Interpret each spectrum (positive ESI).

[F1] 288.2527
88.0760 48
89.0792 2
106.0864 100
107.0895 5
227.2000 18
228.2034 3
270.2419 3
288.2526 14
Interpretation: Main product ions: 227.2000 C14H27O2+, 106.0864 C4H12NO2+, 88.0760 C4H10NO+. The ion is C16H34NO3+. Likely class: Fatty Acyls. (p = 1.00). Retention 291 s.

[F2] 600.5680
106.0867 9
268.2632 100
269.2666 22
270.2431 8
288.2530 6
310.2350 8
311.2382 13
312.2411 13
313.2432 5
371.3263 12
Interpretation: No confident match or formula. Retention 293 s.

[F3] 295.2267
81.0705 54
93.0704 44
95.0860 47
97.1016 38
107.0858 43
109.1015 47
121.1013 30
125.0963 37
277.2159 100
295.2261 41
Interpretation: Fragments: 277.2159 C18H29O2+, 109.1015 C8H13+, 95.0860 C7H11+, 81.0705 C6H9+. The ion is C18H31O3+. (p = 1.00). Retention 295 s.

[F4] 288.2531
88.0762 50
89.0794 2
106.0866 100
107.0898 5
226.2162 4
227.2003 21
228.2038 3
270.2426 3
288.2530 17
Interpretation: The ion is C16H34NO3+. Likely class: Fatty Acyls. (p = 1.00). Retention 296 s.

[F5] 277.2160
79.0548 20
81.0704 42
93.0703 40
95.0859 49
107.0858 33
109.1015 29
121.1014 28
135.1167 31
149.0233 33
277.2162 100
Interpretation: Fragments: 107.0858 C8H11+, 95.0859 C7H11+, 93.0703 C7H9+, 81.0704 C6H9+. The ion is C18H29O2+. (p = 1.00). Retention 297 s.

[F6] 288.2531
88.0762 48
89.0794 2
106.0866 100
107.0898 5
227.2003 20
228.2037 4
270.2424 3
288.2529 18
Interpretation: Peaks explained: 227.2003 C14H27O2+, 106.0866 C4H12NO2+, 88.0762 C4H10NO+. [M+H]+ of C16H33NO3: Lauryl diethanolamide, CCCCCCCCCCCC(=O)N(CCO)CCO, or an isomer much like it. Likely class: Fatty Acyls. (p = 0.99). Retention 302 s.
Structure candidates for C16H33NO3 [M+H]+, most likely first: Lauryl diethanolamide, CCCCCCCCCCCC(=O)N(CCO)CCO (0.14) | none of these (0.86)

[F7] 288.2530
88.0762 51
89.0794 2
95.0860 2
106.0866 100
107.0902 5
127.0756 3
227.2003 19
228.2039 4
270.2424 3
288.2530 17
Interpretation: Assigned ions: 106.0866 C4H12NO2+, 88.0762 C4H10NO+. [M+H]+ of C16H33NO3: Lauryl diethanolamide, CCCCCCCCCCCC(=O)N(CCO)CCO, or an isomer much like it. Likely class: Fatty Acyls. (p = 0.99). Retention 308 s.
Structure candidates for C16H33NO3 [M+H]+, most likely first: Lauryl diethanolamide, CCCCCCCCCCCC(=O)N(CCO)CCO (0.13) | none of these (0.87)

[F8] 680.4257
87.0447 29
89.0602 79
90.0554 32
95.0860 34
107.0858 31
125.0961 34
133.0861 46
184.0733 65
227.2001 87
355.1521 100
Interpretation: Fragment formulas: 355.1521 C14H28O8P+, 227.2001 C14H27O2+, 184.0733 C5H15NO4P+, 95.0860 C7H11+. Formula only (level 4): ion C37H63NO8P+; adduct uncertain. Retention 311 s.

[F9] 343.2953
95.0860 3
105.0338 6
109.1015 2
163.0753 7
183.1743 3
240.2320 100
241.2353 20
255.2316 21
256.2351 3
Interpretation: Assigned ions: 255.2316 C16H31O2+, 240.2320 C15H30NO+, 163.0753 C10H11O2+, 105.0338 C7H5O+. The ion is C19H39N2O3+. Likely class: Carboxylic acids and derivatives. (p = 1.00). Retention 314 s.

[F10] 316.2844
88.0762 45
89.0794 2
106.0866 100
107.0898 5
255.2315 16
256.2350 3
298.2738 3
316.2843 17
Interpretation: Main product ions: 298.2738 C18H36NO2+, 255.2315 C16H31O2+, 106.0866 C4H12NO2+, 88.0762 C4H10NO+. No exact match. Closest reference: Lauryl diethanolamide, CCCCCCCCCCCC(=O)N(CCO)CCO ([M+H]+ 288.2533), shifted by +28.0313 (+C2H4). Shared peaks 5, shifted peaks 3. Likely C18H37NO3, observed as [M+H]+. Suggests C2H4 more (chain two carbons longer, or two methyls). The link is tentative. Retention 316 s.

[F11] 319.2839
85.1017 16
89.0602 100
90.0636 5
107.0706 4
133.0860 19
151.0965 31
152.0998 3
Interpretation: Main product ions: 151.0965 C6H15O4+, 107.0706 C4H11O3+, 85.1017 C6H13+. [M+H]+ of C18H38O4. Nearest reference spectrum Triethylene Glycol Monododecyl Ether, CCCCCCCCCCCCOCCOCCOCCO; the fit is partial, so an isomer is as likely. The spectrum does not place double bonds or branches. Retention 320 s.

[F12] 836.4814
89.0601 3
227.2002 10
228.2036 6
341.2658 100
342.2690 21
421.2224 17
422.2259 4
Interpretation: No annotation. Retention 321 s.

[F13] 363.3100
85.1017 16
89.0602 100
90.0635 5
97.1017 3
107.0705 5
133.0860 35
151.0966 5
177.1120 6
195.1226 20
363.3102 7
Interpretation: Assigned ions: 195.1226 C8H19O5+, 107.0705 C4H11O3+, 85.1017 C6H13+. The ion is C20H43O5+. Likely class: Organooxygen compounds. (p = 1.00). Retention 322 s.

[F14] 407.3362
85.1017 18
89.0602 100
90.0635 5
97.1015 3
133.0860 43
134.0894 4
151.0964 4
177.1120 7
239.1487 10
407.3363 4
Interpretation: Peaks explained: 239.1487 C10H23O6+, 151.0964 C6H15O4+, 97.1015 C7H13+, 85.1017 C6H13+. C22H46O6, [M+H]+: Laureth-5 or an isomer (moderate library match). CCCCCCCCCCCCOCCOCCOCCOCCOCCO The spectrum does not place double bonds or branches. Class: Organic oxygen compounds > Organooxygen compounds. Retention 323 s.

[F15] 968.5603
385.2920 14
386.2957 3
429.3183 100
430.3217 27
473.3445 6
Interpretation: Unassigned. Retention 324 s.

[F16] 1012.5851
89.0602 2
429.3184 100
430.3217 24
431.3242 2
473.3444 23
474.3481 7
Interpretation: No confident match or formula. Retention 325 s.

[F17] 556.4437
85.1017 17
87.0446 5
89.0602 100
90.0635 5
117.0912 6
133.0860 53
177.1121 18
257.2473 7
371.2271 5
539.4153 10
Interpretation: Fragments: 177.1121 C8H17O4+, 133.0860 C6H13O3+, 89.0602 C4H9O2+, 85.1017 C6H13+. The ion is C28H62NO9+. Likely class: Organooxygen compounds. (p = 1.00). Retention 327 s.

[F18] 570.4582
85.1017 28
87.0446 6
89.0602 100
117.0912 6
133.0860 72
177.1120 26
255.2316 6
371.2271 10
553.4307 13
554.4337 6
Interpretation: Fragments: 133.0860 C6H13O3+, 89.0602 C4H9O2+. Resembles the [M+NH4]+ spectrum of Polidocanol (CCCCCCCCCCCCOCCOCCOCCOCCOCCOCCOCCOCCOCCO, m/z 600.4681); the precursor differs by -CH2O. 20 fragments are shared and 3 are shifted. So [M+NH4]+ of C29H60O9. The link is tentative. Retention 331 s.

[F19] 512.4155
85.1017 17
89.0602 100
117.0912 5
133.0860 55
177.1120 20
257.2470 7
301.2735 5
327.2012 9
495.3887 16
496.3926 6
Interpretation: Fragments: 495.3887 C26H55O8+, 327.2012 C14H31O8+, 177.1120 C8H17O4+, 133.0860 C6H13O3+, 89.0602 C4H9O2+, 85.1017 C6H13+. The ion is C26H58NO8+. Likely class: Organooxygen compounds. (p = 0.99). Retention 333 s.

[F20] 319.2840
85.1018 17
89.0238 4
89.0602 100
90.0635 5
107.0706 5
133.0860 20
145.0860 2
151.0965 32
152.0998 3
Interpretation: Fragments: 151.0965 C6H15O4+, 107.0706 C4H11O3+, 85.1018 C6H13+. Level 3: C18H38O4 | [M+H]+ | Triethylene Glycol Monododecyl Ether or isomer | CCCCCCCCCCCCOCCOCCOCCO Branching and double-bond position are not determined by this spectrum. Retention 334 s.

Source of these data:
Organism: Homo sapiens
Acquired on: Q Exactive
Preparation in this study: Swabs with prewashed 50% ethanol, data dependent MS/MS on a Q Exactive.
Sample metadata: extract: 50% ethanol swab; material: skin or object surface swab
Data set: MS Group 4 Person 4.1 through 4.4
Accession: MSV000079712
